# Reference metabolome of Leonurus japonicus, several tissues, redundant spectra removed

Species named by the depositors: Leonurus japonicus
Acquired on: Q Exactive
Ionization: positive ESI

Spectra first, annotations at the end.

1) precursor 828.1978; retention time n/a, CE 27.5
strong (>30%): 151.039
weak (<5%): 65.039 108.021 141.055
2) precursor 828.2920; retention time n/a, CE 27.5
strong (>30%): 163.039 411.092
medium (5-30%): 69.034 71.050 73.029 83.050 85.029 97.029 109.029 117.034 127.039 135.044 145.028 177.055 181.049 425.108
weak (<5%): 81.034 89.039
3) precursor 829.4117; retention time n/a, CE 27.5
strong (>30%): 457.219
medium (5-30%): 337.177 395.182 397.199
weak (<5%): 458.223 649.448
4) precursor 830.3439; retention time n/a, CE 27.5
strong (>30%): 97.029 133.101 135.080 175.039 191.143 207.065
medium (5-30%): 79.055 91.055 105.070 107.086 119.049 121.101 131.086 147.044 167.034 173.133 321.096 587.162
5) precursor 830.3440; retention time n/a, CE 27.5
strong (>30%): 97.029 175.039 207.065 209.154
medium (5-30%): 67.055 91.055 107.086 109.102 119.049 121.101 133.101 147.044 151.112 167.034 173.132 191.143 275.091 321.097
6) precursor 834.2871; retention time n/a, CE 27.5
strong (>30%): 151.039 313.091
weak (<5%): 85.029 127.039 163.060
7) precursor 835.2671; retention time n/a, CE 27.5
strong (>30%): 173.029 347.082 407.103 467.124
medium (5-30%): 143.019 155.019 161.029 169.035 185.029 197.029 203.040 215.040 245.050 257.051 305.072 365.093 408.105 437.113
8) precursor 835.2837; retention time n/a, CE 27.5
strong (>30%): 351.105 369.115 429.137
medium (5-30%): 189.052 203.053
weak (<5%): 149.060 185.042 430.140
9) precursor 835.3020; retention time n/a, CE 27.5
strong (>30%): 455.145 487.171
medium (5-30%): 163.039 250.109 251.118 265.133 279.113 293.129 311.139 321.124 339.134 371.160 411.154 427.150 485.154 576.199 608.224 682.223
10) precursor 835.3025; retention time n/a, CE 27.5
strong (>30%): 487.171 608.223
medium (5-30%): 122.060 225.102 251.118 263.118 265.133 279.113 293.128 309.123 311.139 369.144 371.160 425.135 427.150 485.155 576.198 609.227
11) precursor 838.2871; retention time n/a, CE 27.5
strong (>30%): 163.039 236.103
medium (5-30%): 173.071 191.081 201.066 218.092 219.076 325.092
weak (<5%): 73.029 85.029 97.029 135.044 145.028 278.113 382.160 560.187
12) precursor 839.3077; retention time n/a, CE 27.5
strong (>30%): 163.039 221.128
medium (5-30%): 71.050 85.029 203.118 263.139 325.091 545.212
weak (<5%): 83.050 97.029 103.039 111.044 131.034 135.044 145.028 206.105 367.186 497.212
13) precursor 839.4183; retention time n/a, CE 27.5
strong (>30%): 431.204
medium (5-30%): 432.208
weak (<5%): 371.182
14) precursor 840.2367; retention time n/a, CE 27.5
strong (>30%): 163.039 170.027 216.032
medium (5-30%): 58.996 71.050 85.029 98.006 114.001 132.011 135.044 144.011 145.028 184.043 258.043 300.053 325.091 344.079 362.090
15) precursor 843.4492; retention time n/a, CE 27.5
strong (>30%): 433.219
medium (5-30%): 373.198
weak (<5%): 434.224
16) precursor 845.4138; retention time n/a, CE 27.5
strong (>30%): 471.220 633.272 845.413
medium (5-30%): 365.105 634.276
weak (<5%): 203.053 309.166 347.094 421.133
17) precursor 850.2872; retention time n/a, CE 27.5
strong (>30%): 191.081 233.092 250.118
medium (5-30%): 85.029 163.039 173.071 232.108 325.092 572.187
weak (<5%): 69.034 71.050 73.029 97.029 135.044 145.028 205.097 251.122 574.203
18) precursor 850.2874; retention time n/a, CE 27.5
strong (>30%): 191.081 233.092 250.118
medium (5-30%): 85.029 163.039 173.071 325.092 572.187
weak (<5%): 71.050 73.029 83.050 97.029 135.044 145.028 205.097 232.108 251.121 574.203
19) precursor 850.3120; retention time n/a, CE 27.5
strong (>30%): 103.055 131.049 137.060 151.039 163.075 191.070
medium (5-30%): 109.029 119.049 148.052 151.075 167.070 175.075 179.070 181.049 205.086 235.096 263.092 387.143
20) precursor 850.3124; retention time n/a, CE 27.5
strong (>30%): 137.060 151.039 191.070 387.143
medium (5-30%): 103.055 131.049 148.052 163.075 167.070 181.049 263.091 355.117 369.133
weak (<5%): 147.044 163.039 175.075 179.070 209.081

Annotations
1 (828.1978): Unassigned.
2 (828.2920): Likely formula C37H46O20 ([M+NH4]+, ion C37H50NO20+).
Peaks:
- 69.034: C4H5O+
- 71.050: C4H7O+
- 73.029: C3H5O2+
- 81.034: C5H5O+
- 83.050: C5H7O+
- 85.029: C4H5O2+
- 89.039: C7H5+
- 97.029: C5H5O2+
- 109.029: C6H5O2+
- 117.034: C8H5O+
- 127.039: C6H7O3+
- 135.044: C8H7O2+
- 145.028: C9H5O2+
- 163.039: C9H7O3+
- 177.055: C10H9O3+
- 181.049: C9H9O4+
- 411.092: C18H19O11+
- 425.108: C19H21O11+
3 (829.4117): No annotation.
4 (830.3439): Likely formula C38H52O19 ([M+NH4]+, ion C38H56NO19+).
Peaks:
- 79.055: C6H7+
- 91.055: C7H7+
- 97.029: C5H5O2+
- 105.070: C8H9+
- 107.086: C8H11+
- 119.049: C8H7O+
- 121.101: C9H13+
- 131.086: C10H11+
- 133.101: C10H13+
- 135.080: C9H11O+
- 147.044: C9H7O2+
- 167.034: C8H7O4+
- 173.133: C13H17+
- 175.039: C10H7O3+
- 191.143: C13H19O+
- 207.065: C11H11O4+
- 321.096: C16H17O7+
- 587.162: C25H31O16+
5 (830.3440): Likely formula C38H52O19 ([M+NH4]+, ion C38H56NO19+).
Peaks:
- 67.055: C5H7+
- 91.055: C7H7+
- 97.029: C5H5O2+
- 107.086: C8H11+
- 109.102: C8H13+
- 119.049: C8H7O+
- 121.101: C9H13+
- 133.101: C10H13+
- 147.044: C9H7O2+
- 151.112: C10H15O+
- 167.034: C8H7O4+
- 173.132: C13H17+
- 175.039: C10H7O3+
- 191.143: C13H19O+
- 207.065: C11H11O4+
- 209.154: C13H21O2+
- 275.091: C15H15O5+
- 321.097: C16H17O7+
6 (834.2871): Not annotated.
7 (835.2671): Unknown.
8 (835.2837): Composition C34H52NaO22+; not identified further.
Peaks:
- 149.060: C9H9O2+
- 189.052: C9H10NaO3+
- 203.053: C6H12NaO6+
- 351.105: C15H20NaO8+
- 369.115: C15H22NaO9+
- 429.137: C17H26NaO11+
9 (835.3020): Not annotated.
10 (835.3025): No annotation.
11 (838.2871): No annotation.
12 (839.3077): Unknown.
13 (839.4183): Composition C44H64NaO14+; not identified further.
Peaks:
- 431.204: C22H32NaO7+
14 (840.2367): No confident match or formula.
15 (843.4492): Composition C44H68NaO14+; not identified further.
Peaks:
- 373.198: C20H30NaO5+
- 433.219: C22H34NaO7+
16 (845.4138): Unknown.
17 (850.2872): Unassigned.
18 (850.2874): Unassigned.
19 (850.3120): Likely formula C40H48O19 ([M+NH4]+, ion C40H52NO19+).
Peaks:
- 103.055: C8H7+
- 109.029: C6H5O2+
- 119.049: C8H7O+
- 131.049: C9H7O+
- 137.060: C8H9O2+
- 151.039: C8H7O3+
- 151.075: C9H11O2+
- 163.075: C10H11O2+
- 167.070: C9H11O3+
- 175.075: C11H11O2+
- 179.070: C10H11O3+
- 181.049: C9H9O4+
- 191.070: C11H11O3+
- 205.086: C12H13O3+
- 235.096: C13H15O4+
- 263.092: C14H15O5+
- 387.143: C21H23O7+
20 (850.3124): Likely formula C40H48O19 ([M+NH4]+, ion C40H52NO19+).
Peaks:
- 103.055: C8H7+
- 131.049: C9H7O+
- 137.060: C8H9O2+
- 147.044: C9H7O2+
- 151.039: C8H7O3+
- 163.039: C9H7O3+
- 163.075: C10H11O2+
- 167.070: C9H11O3+
- 175.075: C11H11O2+
- 179.070: C10H11O3+
- 181.049: C9H9O4+
- 191.070: C11H11O3+
- 209.081: C11H13O4+
- 263.091: C14H15O5+
- 355.117: C20H19O6+
- 369.133: C21H21O6+
- 387.143: C21H23O7+
